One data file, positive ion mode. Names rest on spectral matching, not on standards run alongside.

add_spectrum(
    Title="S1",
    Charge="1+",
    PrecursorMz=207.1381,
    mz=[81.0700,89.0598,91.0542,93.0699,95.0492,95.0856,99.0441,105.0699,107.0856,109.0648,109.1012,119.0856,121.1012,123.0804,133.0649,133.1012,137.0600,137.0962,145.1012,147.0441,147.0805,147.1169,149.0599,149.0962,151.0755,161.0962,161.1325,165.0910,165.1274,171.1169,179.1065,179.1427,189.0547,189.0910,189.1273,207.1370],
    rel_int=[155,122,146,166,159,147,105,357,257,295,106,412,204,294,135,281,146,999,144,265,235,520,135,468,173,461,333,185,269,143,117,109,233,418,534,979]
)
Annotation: The ion is C13H19O2+. Estimated probability 1.00. Eluted at 6.5 min.
Assigned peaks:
207.1370 = C13H19O2+ (precursor)
189.1273 = C13H17O+ loss of H2O
179.1427 = C12H19O+ loss of CO
179.1065 = C11H15O2+ loss of C2H4
171.1169 = C13H15+ loss of 2 H2O
165.1274 = C11H17O+ loss of C2H2O
165.0910 = C10H13O2+ loss of C3H6
161.1325 = C12H17+ loss of CH2O2
161.0962 = C11H13O+ loss of C2H6O
151.0755 = C9H11O2+ loss of C4H8
149.0962 = C10H13O+ loss of C3H6O
149.0599 = C9H9O2+ loss of C4H10
147.1169 = C11H15+ loss of C2H4O2
147.0805 = C10H11O+ loss of C3H8O
145.1012 = C11H13+ loss of C2H6O2
137.0962 = C9H13O+ loss of C4H6O
137.0600 = C8H9O2+ loss of C5H10
133.0649 = C9H9O+ loss of C4H10O
119.0856 = C9H11+ loss of C4H8O2
109.1012 = C8H13+ loss of C5H6O2
109.0648 = C7H9O+ loss of C6H10O
107.0856 = C8H11+ loss of C5H8O2
105.0699 = C8H9+ loss of C5H10O2
99.0441 = C5H7O2+ loss of C8H12
95.0856 = C7H11+ loss of C6H8O2
95.0492 = C6H7O+ loss of C7H12O
93.0699 = C7H9+ loss of C6H10O2
91.0542 = C7H7+ loss of C6H12O2
81.0700 = C6H9+ loss of C7H10O2

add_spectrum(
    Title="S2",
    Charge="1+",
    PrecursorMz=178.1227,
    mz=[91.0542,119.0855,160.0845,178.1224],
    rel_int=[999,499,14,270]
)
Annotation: The ion is C11H16NO+. Class: Benzene and substituted derivatives. Estimated probability 0.99. Eluted at 6.5 min.
Assigned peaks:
178.1224 = C11H16NO+ (precursor)
119.0855 = C9H11+ loss of C2H5NO
91.0542 = C7H7+ loss of C4H9NO

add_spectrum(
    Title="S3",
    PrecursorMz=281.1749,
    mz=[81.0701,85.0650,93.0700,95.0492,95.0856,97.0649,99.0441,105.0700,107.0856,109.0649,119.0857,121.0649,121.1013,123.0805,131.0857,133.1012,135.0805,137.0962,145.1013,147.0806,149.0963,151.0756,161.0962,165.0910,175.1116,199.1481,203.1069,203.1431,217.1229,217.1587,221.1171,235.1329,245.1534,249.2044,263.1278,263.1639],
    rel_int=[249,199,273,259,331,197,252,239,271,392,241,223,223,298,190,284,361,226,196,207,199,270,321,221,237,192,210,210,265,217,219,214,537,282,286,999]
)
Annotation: Unassigned. Eluted at 6.5 min.

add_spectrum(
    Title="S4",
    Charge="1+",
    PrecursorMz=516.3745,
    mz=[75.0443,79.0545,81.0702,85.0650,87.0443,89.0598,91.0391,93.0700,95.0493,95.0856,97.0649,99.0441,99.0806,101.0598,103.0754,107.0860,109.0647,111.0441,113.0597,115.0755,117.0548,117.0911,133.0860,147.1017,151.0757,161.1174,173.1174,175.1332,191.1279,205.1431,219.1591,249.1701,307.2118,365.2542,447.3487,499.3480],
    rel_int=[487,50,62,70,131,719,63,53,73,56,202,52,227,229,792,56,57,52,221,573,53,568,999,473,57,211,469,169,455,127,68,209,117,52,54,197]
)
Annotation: Ion C24H54NO10+, likely [M+NH4]+ of C24H50O10; structure open. Class: Organooxygen compounds. Estimated probability 0.95. Eluted at 6.5 min.
Assigned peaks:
499.3480 = C24H51O10+ loss of NH3
249.1701 = C12H25O5+
219.1591 = C11H23O4+
205.1431 = C10H21O4+
191.1279 = C9H19O4+
175.1332 = C9H19O3+
173.1174 = C9H17O3+
161.1174 = C8H17O3+
151.0757 = C9H11O2+
147.1017 = C7H15O3+
117.0911 = C6H13O2+
117.0548 = C5H9O3+
115.0755 = C6H11O2+
113.0597 = C6H9O2+
111.0441 = C6H7O2+
109.0647 = C7H9O+
107.0860 = C8H11+
103.0754 = C5H11O2+
101.0598 = C5H9O2+
99.0806 = C6H11O+
99.0441 = C5H7O2+
97.0649 = C6H9O+
95.0856 = C7H11+
95.0493 = C6H7O+
93.0700 = C7H9+
91.0391 = C3H7O3+
89.0598 = C4H9O2+
87.0443 = C4H7O2+
85.0650 = C5H9O+
81.0702 = C6H9+
79.0545 = C6H7+
75.0443 = C3H7O2+

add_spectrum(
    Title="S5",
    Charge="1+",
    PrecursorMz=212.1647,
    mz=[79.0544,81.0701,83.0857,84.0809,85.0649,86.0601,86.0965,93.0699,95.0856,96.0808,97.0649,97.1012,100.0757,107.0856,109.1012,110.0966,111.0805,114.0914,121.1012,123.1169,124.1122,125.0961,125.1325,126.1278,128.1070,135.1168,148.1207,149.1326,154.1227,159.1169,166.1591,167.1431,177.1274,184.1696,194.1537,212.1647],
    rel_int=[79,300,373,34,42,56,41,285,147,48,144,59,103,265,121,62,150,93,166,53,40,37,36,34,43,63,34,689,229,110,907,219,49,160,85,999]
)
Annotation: The ion is C12H22NO2+. Estimated probability 1.00. Eluted at 6.6 min.
Assigned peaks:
212.1647 = C12H22NO2+ (precursor)
194.1537 = C12H20NO+ loss of H2O
184.1696 = C11H22NO+ loss of CO
177.1274 = C12H17O+ loss of H2O + NH3
167.1431 = C11H19O+ loss of CH3NO
166.1591 = C11H20N+ loss of CH2O2
159.1169 = C12H15+ loss of 2 H2O + NH3
154.1227 = C9H16NO+ loss of C3H6O
149.1326 = C11H17+ loss of CH5NO2
135.1168 = C10H15+ loss of C2H7NO2
128.1070 = C7H14NO+ loss of C5H8O
125.1325 = C9H17+ loss of C3H5NO2
125.0961 = C8H13O+ loss of C4H9NO
124.1122 = C8H14N+ loss of C4H8O2
123.1169 = C9H15+ loss of C3H7NO2
114.0914 = C6H12NO+ loss of C6H10O
111.0805 = C7H11O+ loss of C5H11NO
110.0966 = C7H12N+ loss of C5H10O2
109.1012 = C8H13+ loss of C4H9NO2
107.0856 = C8H11+ loss of C4H11NO2
100.0757 = C5H10NO+ loss of C7H12O
97.1012 = C7H13+ loss of C5H9NO2
97.0649 = C6H9O+ loss of C6H13NO
96.0808 = C6H10N+ loss of C6H12O2
95.0856 = C7H11+ loss of C5H11NO2
93.0699 = C7H9+ loss of C5H13NO2
86.0965 = C5H12N+ loss of C7H10O2
86.0601 = C4H8NO+ loss of C8H14O
85.0649 = C5H9O+ loss of C7H13NO
83.0857 = C6H11+ loss of C6H11NO2
81.0701 = C6H9+ loss of C6H13NO2
79.0544 = C6H7+ loss of C6H15NO2

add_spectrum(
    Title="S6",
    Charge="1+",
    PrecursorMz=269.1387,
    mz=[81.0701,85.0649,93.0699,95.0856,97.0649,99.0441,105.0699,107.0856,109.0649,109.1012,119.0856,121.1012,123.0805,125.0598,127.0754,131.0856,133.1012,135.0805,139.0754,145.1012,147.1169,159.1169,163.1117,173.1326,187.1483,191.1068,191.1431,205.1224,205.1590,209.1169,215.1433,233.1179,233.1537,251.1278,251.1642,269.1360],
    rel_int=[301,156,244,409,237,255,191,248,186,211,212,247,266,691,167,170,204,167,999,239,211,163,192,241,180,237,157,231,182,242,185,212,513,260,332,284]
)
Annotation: The ion is C14H21O5+. Estimated probability 0.99. Eluted at 6.6 min.
Assigned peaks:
269.1360 = C14H21O5+ (precursor)
251.1278 = C14H19O4+ loss of H2O
233.1179 = C14H17O3+ loss of 2 H2O
209.1169 = C12H17O3+ loss of C2H4O2
205.1224 = C13H17O2+ loss of CH2O2 + H2O
191.1431 = C13H19O+ loss of CH2O4
191.1068 = C12H15O2+ loss of C2H6O3
173.1326 = C13H17+ loss of CH4O5
163.1117 = C11H15O+ loss of C3H6O4
159.1169 = C12H15+ loss of C2H6O5
147.1169 = C11H15+ loss of C3H6O5
145.1012 = C11H13+ loss of C3H8O5
139.0754 = C8H11O2+ loss of C6H10O3
135.0805 = C9H11O+ loss of C5H10O4
131.0856 = C10H11+ loss of C4H10O5
127.0754 = C7H11O2+ loss of C7H10O3
125.0598 = C7H9O2+ loss of C7H12O3
119.0856 = C9H11+ loss of C5H10O5
109.1012 = C8H13+ loss of C6H8O5
109.0649 = C7H9O+ loss of C7H12O4
107.0856 = C8H11+ loss of C6H10O5
105.0699 = C8H9+ loss of C6H12O5
99.0441 = C5H7O2+ loss of C9H14O3
97.0649 = C6H9O+ loss of C8H12O4
95.0856 = C7H11+ loss of C7H10O5
93.0699 = C7H9+ loss of C7H12O5
85.0649 = C5H9O+ loss of C9H12O4
81.0701 = C6H9+ loss of C8H12O5

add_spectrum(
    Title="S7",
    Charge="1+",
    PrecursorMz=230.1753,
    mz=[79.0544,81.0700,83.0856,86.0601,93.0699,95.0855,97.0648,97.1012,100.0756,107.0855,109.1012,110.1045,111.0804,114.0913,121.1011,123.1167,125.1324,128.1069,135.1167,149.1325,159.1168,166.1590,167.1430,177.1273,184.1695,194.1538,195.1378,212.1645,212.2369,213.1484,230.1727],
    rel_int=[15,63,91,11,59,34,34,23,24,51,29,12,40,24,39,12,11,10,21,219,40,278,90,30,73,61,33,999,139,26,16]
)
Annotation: Ion C12H24NO3+, likely [M+H]+ of C12H23NO3; structure open. Class: Fatty Acyls. Estimated probability 0.98. Eluted at 6.6 min.
Assigned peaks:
230.1727 = C12H24NO3+ (precursor)
212.1645 = C12H22NO2+ loss of H2O
194.1538 = C12H20NO+ loss of 2 H2O
184.1695 = C11H22NO+ loss of CH2O2
167.1430 = C11H19O+ loss of CH5NO2
166.1590 = C11H20N+ loss of CH2O2 + H2O
149.1325 = C11H17+ loss of CH7NO3
107.0855 = C8H11+ loss of C4H13NO3
93.0699 = C7H9+ loss of C5H15NO3
83.0856 = C6H11+ loss of C6H13NO3
81.0700 = C6H9+ loss of C6H15NO3
Possible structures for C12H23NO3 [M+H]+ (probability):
12-amino-12-oxododecanoic acid, NC(=O)CCCCCCCCCCC(=O)O (in silico) (21%)
not listed (79%)

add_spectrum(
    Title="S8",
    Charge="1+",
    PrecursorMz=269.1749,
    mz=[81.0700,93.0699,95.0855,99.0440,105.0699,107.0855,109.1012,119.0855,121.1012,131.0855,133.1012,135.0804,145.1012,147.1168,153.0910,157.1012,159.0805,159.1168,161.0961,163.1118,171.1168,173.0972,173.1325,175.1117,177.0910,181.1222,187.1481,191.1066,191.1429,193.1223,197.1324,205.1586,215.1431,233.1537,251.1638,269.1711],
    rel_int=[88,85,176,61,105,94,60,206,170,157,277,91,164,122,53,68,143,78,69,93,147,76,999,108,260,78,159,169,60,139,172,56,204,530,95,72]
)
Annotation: Ion C15H25O4+, likely [M+H]+ of C15H24O4; structure open. Estimated probability 0.96. Eluted at 6.7 min.
Assigned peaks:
251.1638 = C15H23O3+ loss of H2O
233.1537 = C15H21O2+ loss of 2 H2O
215.1431 = C15H19O+ loss of 3 H2O
205.1586 = C14H21O+ loss of CH2O2 + H2O
197.1324 = C15H17+ loss of H8O4
193.1223 = C12H17O2+ loss of C3H8O2
191.1429 = C13H19O+ loss of C2H6O3
191.1066 = C12H15O2+ loss of C3H10O2
187.1481 = C14H19+ loss of CH6O4
181.1222 = C11H17O2+ loss of C4H8O2
175.1117 = C12H15O+ loss of C3H10O3
173.1325 = C13H17+ loss of C2H8O4
171.1168 = C13H15+ loss of C2H10O4
163.1118 = C11H15O+ loss of C4H10O3
159.1168 = C12H15+ loss of C3H10O4
157.1012 = C12H13+ loss of C3H12O4
153.0910 = C9H13O2+ loss of C6H12O2
147.1168 = C11H15+ loss of C4H10O4
145.1012 = C11H13+ loss of C4H12O4
135.0804 = C9H11O+ loss of C6H14O3
131.0855 = C10H11+ loss of C5H14O4
119.0855 = C9H11+ loss of C6H14O4
109.1012 = C8H13+ loss of C7H12O4
107.0855 = C8H11+ loss of C7H14O4
105.0699 = C8H9+ loss of C7H16O4
99.0440 = C5H7O2+ loss of C10H18O2
95.0855 = C7H11+ loss of C8H14O4
93.0699 = C7H9+ loss of C8H16O4
81.0700 = C6H9+ loss of C9H16O4

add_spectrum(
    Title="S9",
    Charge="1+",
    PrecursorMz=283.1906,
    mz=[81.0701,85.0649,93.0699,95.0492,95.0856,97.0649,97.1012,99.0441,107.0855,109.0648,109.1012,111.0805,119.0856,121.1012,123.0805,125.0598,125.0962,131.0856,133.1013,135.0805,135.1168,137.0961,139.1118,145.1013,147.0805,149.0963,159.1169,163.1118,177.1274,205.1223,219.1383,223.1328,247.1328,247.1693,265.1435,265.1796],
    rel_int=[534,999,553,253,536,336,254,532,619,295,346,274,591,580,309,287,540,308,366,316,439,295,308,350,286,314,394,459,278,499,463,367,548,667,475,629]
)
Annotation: Not annotated. Eluted at 6.8 min.

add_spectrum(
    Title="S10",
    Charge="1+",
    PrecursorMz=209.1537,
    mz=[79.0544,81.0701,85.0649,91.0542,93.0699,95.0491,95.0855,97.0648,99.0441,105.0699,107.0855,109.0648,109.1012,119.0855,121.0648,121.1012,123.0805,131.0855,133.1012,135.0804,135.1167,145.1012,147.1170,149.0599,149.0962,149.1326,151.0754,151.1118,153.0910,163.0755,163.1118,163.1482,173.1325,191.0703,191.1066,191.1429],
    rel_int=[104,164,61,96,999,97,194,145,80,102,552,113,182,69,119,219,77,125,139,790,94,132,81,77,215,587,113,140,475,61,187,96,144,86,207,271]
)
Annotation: The ion is C13H21O2+. Estimated probability 1.00. Eluted at 6.8 min.
Assigned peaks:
191.1429 = C13H19O+ loss of H2O
173.1325 = C13H17+ loss of 2 H2O
163.1482 = C12H19+ loss of CH2O2
163.1118 = C11H15O+ loss of C2H6O
153.0910 = C9H13O2+ loss of C4H8
151.1118 = C10H15O+ loss of C3H6O
151.0754 = C9H11O2+ loss of C4H10
149.1326 = C11H17+ loss of C2H4O2
149.0962 = C10H13O+ loss of C3H8O
147.1170 = C11H15+ loss of C2H6O2
145.1012 = C11H13+ loss of C2H8O2
135.1167 = C10H15+ loss of C3H6O2
135.0804 = C9H11O+ loss of C4H10O
131.0855 = C10H11+ loss of C3H10O2
121.0648 = C8H9O+ loss of C5H12O
119.0855 = C9H11+ loss of C4H10O2
109.1012 = C8H13+ loss of C5H8O2
109.0648 = C7H9O+ loss of C6H12O
107.0855 = C8H11+ loss of C5H10O2
105.0699 = C8H9+ loss of C5H12O2
99.0441 = C5H7O2+ loss of C8H14
97.0648 = C6H9O+ loss of C7H12O
95.0855 = C7H11+ loss of C6H10O2
95.0491 = C6H7O+ loss of C7H14O
93.0699 = C7H9+ loss of C6H12O2
91.0542 = C7H7+ loss of C6H14O2
85.0649 = C5H9O+ loss of C8H12O
81.0701 = C6H9+ loss of C7H12O2
79.0544 = C6H7+ loss of C7H14O2

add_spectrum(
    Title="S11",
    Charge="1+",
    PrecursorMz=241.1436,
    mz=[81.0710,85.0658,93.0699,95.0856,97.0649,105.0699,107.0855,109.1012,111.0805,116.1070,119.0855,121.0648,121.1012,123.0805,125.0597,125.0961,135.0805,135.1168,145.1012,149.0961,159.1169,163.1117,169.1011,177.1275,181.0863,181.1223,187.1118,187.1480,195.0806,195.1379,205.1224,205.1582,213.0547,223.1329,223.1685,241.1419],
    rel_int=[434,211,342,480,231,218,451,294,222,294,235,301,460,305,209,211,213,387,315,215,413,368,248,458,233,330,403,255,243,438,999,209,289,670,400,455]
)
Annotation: Ion C13H21O4+, likely [M+H]+ of C13H20O4; structure open. Estimated probability 0.91. Eluted at 6.8 min.
Assigned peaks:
241.1419 = C13H21O4+ (precursor)
223.1329 = C13H19O3+ loss of H2O
205.1224 = C13H17O2+ loss of 2 H2O
195.1379 = C12H19O2+ loss of CH2O2
187.1118 = C13H15O+ loss of 3 H2O
181.1223 = C11H17O2+ loss of C2H4O2
181.0863 = C10H13O3+ loss of C3H8O
177.1275 = C12H17O+ loss of CH2O2 + H2O
169.1011 = C13H13+ loss of H8O4
163.1117 = C11H15O+ loss of C2H6O3
159.1169 = C12H15+ loss of CH6O4
149.0961 = C10H13O+ loss of C3H8O3
145.1012 = C11H13+ loss of C2H8O4
135.1168 = C10H15+ loss of C3H6O4
135.0805 = C9H11O+ loss of C4H10O3
125.0961 = C8H13O+ loss of C5H8O3
125.0597 = C7H9O2+ loss of C6H12O2
121.0648 = C8H9O+ loss of C5H12O3
119.0855 = C9H11+ loss of C4H10O4
111.0805 = C7H11O+ loss of C6H10O3
109.1012 = C8H13+ loss of C5H8O4
107.0855 = C8H11+ loss of C5H10O4
105.0699 = C8H9+ loss of C5H12O4
97.0649 = C6H9O+ loss of C7H12O3
95.0856 = C7H11+ loss of C6H10O4
93.0699 = C7H9+ loss of C6H12O4
85.0658 = C5H9O+ loss of C8H12O3

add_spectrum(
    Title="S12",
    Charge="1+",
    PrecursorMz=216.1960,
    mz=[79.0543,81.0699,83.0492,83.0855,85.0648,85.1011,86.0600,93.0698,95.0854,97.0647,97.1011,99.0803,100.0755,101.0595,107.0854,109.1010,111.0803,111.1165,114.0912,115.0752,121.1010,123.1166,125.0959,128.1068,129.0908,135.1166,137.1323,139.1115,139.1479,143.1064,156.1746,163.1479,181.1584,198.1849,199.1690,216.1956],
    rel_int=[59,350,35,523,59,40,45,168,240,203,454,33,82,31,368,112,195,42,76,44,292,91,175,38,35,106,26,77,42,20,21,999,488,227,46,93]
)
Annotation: The ion is C12H26NO2+. Estimated probability 1.00. Eluted at 6.8 min.
Assigned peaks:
216.1956 = C12H26NO2+ (precursor)
199.1690 = C12H23O2+ loss of NH3
198.1849 = C12H24NO+ loss of H2O
181.1584 = C12H21O+ loss of H2O + NH3
163.1479 = C12H19+ loss of 2 H2O + NH3
139.1479 = C10H19+ loss of C2H7NO2
139.1115 = C9H15O+ loss of C3H11NO
135.1166 = C10H15+ loss of C2H11NO2
123.1166 = C9H15+ loss of C3H11NO2
115.0752 = C6H11O2+ loss of C6H15N
114.0912 = C6H12NO+ loss of C6H14O
111.1165 = C8H15+ loss of C4H11NO2
111.0803 = C7H11O+ loss of C5H15NO
109.1010 = C8H13+ loss of C4H13NO2
107.0854 = C8H11+ loss of C4H15NO2
100.0755 = C5H10NO+ loss of C7H16O
97.1011 = C7H13+ loss of C5H13NO2
97.0647 = C6H9O+ loss of C6H17NO
95.0854 = C7H11+ loss of C5H15NO2
93.0698 = C7H9+ loss of C5H17NO2
86.0600 = C4H8NO+ loss of C8H18O
85.0648 = C5H9O+ loss of C7H17NO
83.0855 = C6H11+ loss of C6H15NO2
81.0699 = C6H9+ loss of C6H17NO2
79.0543 = C6H7+ loss of C6H19NO2

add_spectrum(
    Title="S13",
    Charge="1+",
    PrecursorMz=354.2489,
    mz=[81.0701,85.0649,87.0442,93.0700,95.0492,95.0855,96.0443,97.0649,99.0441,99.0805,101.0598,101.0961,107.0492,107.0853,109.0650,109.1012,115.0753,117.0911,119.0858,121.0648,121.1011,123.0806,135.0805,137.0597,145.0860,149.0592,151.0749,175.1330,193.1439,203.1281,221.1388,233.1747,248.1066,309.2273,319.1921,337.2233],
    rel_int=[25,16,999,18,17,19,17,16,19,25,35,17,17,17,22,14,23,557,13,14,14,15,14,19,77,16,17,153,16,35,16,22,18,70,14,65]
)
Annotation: Ion C16H36NO7+, likely [M+NH4]+ of C16H32O7; structure open. Estimated probability 0.97. Eluted at 6.8 min.
Assigned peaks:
309.2273 = C15H33O6+ loss of CH3NO
175.1330 = C9H19O3+ loss of C7H17NO4
145.0860 = C7H13O3+
117.0911 = C6H13O2+
87.0442 = C4H7O2+
Possible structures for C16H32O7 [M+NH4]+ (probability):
CC(O)COC(C)COC(C)COC(C)COC(C)COC=O (in silico) (8%)
O=COCCCOCCCOCCCOCCCOCCCO (in silico) (6%)
not listed (86%)

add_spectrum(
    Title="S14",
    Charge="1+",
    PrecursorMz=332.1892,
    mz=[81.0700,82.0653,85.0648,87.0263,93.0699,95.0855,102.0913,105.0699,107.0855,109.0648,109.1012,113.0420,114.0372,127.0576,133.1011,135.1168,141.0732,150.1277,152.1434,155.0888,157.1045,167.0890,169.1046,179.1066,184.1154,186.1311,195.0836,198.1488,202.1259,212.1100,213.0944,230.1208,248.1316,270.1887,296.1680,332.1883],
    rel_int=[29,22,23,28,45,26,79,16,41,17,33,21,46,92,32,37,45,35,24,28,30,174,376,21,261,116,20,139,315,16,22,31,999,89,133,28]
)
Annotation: Ion C16H30NO4S+, likely [M+H]+ of C16H29NO4S; structure open. Estimated probability 0.91. Eluted at 6.8 min.
Assigned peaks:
332.1883 = C16H30NO4S+ (precursor)
296.1680 = C16H26NO2S+ loss of 2 H2O
270.1887 = C15H28NOS+ loss of CH2O3
248.1316 = C11H22NO3S+ loss of C5H8O
202.1259 = C10H20NOS+ loss of C6H10O3
198.1488 = C11H20NO2+ loss of C5H10O2S
186.1311 = C10H20NS+ loss of C6H10O4
184.1154 = C10H18NS+ loss of C6H12O4
169.1046 = C10H17S+ loss of C6H13NO4
167.0890 = C10H15S+ loss of C6H15NO4
141.0732 = C8H13S+ loss of C8H17NO4
127.0576 = C7H11S+
114.0372 = C5H8NS+
107.0855 = C8H11+
102.0913 = C5H12NO+
93.0699 = C7H9+

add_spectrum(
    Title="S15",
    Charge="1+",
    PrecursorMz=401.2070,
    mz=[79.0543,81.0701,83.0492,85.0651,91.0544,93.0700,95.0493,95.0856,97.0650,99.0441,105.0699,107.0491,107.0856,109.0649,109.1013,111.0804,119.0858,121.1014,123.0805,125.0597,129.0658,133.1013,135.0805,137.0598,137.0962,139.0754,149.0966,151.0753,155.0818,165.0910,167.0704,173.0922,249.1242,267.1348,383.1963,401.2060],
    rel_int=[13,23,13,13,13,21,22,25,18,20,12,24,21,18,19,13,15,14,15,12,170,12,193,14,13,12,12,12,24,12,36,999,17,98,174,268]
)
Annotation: Ion C22H29N2O5+, likely [M+H]+ of C22H28N2O5; structure open. Class: Benzene and substituted derivatives. Estimated probability 0.97. Eluted at 6.8 min.
Assigned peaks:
401.2060 = C22H29N2O5+ (precursor)
383.1963 = C22H27N2O4+ loss of H2O
267.1348 = C13H19N2O4+ loss of C9H10O
173.0922 = C7H13N2O3+
135.0805 = C9H11O+
129.0658 = C5H9N2O2+

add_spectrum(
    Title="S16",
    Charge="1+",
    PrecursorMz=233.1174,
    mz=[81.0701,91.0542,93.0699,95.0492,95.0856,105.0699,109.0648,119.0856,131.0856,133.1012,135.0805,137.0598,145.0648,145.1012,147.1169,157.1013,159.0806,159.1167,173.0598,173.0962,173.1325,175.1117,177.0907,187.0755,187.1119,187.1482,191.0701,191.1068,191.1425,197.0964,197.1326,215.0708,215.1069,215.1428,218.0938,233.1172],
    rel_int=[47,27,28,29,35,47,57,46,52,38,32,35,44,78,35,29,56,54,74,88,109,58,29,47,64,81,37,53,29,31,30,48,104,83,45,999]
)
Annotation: The ion is C14H17O3+. Estimated probability 0.99. Eluted at 6.9 min.
Assigned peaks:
233.1172 = C14H17O3+ (precursor)
218.0938 = C13H14O3+•
215.1069 = C14H15O2+ loss of H2O
197.0964 = C14H13O+ loss of 2 H2O
191.1068 = C12H15O2+ loss of C2H2O
191.0701 = C11H11O3+ loss of C3H6
187.1119 = C13H15O+ loss of CH2O2
187.0755 = C12H11O2+ loss of C2H6O
177.0907 = C11H13O2+ loss of C3H4O
175.1117 = C12H15O+ loss of C2H2O2
173.0962 = C12H13O+ loss of C2H4O2
173.0598 = C11H9O2+ loss of C3H8O
159.1167 = C12H15+ loss of C2H2O3
159.0806 = C11H11O+ loss of C3H6O2
157.1013 = C12H13+ loss of C2H4O3
147.1169 = C11H15+ loss of C3H2O3
145.1012 = C11H13+ loss of C3H4O3
145.0648 = C10H9O+ loss of C4H8O2
137.0598 = C8H9O2+ loss of C6H8O
135.0805 = C9H11O+ loss of C5H6O2
131.0856 = C10H11+ loss of C4H6O3
119.0856 = C9H11+ loss of C5H6O3
109.0648 = C7H9O+ loss of C7H8O2
105.0699 = C8H9+ loss of C6H8O3
95.0856 = C7H11+ loss of C7H6O3
95.0492 = C6H7O+ loss of C8H10O2
93.0699 = C7H9+ loss of C7H8O3
91.0542 = C7H7+ loss of C7H10O3
81.0701 = C6H9+ loss of C8H8O3

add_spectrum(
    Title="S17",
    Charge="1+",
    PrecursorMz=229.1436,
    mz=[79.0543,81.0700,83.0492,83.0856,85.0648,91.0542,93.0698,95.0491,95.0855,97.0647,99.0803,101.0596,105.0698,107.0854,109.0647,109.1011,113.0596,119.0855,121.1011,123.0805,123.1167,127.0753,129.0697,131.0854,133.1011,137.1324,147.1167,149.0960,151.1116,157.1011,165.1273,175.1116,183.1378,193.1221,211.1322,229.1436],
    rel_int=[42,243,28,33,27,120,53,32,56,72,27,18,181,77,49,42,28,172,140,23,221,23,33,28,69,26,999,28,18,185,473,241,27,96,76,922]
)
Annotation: C12H20O4, [M+H]+: FA 12:2;O2 or an isomer (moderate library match). Belongs to fatty acid. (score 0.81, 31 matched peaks). Eluted at 6.9 min.
Assigned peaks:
229.1436 = C12H21O4+ (precursor)
193.1221 = C12H17O2+ loss of 2 H2O
183.1378 = C11H19O2+ loss of CH2O2
175.1116 = C12H15O+ loss of 3 H2O
165.1273 = C11H17O+ loss of CH2O2 + H2O
157.1011 = C12H13+ loss of H8O4
147.1167 = C11H15+ loss of CH6O4
137.1324 = C10H17+ loss of C2H4O4
129.0697 = C10H9+ loss of C2H12O4
127.0753 = C7H11O2+ loss of C5H10O2
123.1167 = C9H15+ loss of C3H6O4
119.0855 = C9H11+ loss of C3H10O4
113.0596 = C6H9O2+ loss of C6H12O2
109.1011 = C8H13+ loss of C4H8O4
109.0647 = C7H9O+ loss of C5H12O3
107.0854 = C8H11+ loss of C4H10O4
105.0698 = C8H9+ loss of C4H12O4
101.0596 = C5H9O2+ loss of C7H12O2
99.0803 = C6H11O+ loss of C6H10O3
97.0647 = C6H9O+ loss of C6H12O3
95.0855 = C7H11+ loss of C5H10O4
95.0491 = C6H7O+ loss of C6H14O3
93.0698 = C7H9+ loss of C5H12O4
91.0542 = C7H7+ loss of C5H14O4
85.0648 = C5H9O+ loss of C7H12O3
83.0856 = C6H11+ loss of C6H10O4
83.0492 = C5H7O+ loss of C7H14O3
81.0700 = C6H9+ loss of C6H12O4
79.0543 = C6H7+ loss of C6H14O4

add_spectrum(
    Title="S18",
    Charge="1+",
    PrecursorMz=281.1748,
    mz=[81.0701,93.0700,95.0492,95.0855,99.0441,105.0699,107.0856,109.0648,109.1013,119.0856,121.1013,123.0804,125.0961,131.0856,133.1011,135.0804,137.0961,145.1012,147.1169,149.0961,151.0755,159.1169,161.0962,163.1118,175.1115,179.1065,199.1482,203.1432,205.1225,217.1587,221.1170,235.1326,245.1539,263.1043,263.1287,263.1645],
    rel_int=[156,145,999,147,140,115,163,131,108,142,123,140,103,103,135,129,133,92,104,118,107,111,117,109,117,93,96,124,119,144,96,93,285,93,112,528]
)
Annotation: The ion is C16H25O4+. Estimated probability 0.99. Eluted at 6.9 min.
Assigned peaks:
263.1645 = C16H23O3+ loss of H2O
245.1539 = C16H21O2+ loss of 2 H2O
235.1326 = C14H19O3+ loss of C2H6O
221.1170 = C13H17O3+ loss of C3H8O
217.1587 = C15H21O+ loss of CH2O2 + H2O
205.1225 = C13H17O2+ loss of C3H8O2
203.1432 = C14H19O+ loss of C2H6O3
199.1482 = C15H19+ loss of CH6O4
179.1065 = C11H15O2+ loss of C5H10O2
175.1115 = C12H15O+ loss of C4H10O3
163.1118 = C11H15O+ loss of C5H10O3
161.0962 = C11H13O+ loss of C5H12O3
159.1169 = C12H15+ loss of C4H10O4
151.0755 = C9H11O2+ loss of C7H14O2
149.0961 = C10H13O+ loss of C6H12O3
147.1169 = C11H15+ loss of C5H10O4
145.1012 = C11H13+ loss of C5H12O4
137.0961 = C9H13O+ loss of C7H12O3
135.0804 = C9H11O+ loss of C7H14O3
131.0856 = C10H11+ loss of C6H14O4
125.0961 = C8H13O+ loss of C8H12O3
119.0856 = C9H11+ loss of C7H14O4
109.1013 = C8H13+ loss of C8H12O4
109.0648 = C7H9O+ loss of C9H16O3
107.0856 = C8H11+ loss of C8H14O4
105.0699 = C8H9+ loss of C8H16O4
99.0441 = C5H7O2+ loss of C11H18O2
95.0855 = C7H11+ loss of C9H14O4
95.0492 = C6H7O+ loss of C10H18O3
93.0700 = C7H9+ loss of C9H16O4
81.0701 = C6H9+

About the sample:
Source given for the study: environmental samples
Mass spectrometer: Q Exactive
Sample: material: aerosol filter extract
Data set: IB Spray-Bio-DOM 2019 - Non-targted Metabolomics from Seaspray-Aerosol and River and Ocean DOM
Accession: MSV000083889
